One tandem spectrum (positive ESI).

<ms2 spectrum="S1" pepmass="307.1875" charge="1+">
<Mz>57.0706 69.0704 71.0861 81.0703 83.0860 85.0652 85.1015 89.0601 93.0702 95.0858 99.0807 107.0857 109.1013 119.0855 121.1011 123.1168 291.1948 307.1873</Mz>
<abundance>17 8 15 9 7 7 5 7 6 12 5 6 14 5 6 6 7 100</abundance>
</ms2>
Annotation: The ion is C16H28NaO4+. This ion alone may not settle the call. Estimated probability 0.95. It comes off at 299 s.
Assigned peaks: 57.0706: C4H9+ | 69.0704: C5H9+ | 71.0861: C5H11+ | 81.0703: C6H9+ | 83.0860: C6H11+ | 85.0652: C5H9O+ | 85.1015: C6H13+ | 93.0702: C7H9+ | 95.0858: C7H11+ | 99.0807: C6H11O+ | 107.0857: C8H11+ | 109.1013: C8H13+ | 119.0855: C9H11+ | 307.1873: precursor

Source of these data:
Acquired on: Q Exactive
Sample: run type: blank
Project: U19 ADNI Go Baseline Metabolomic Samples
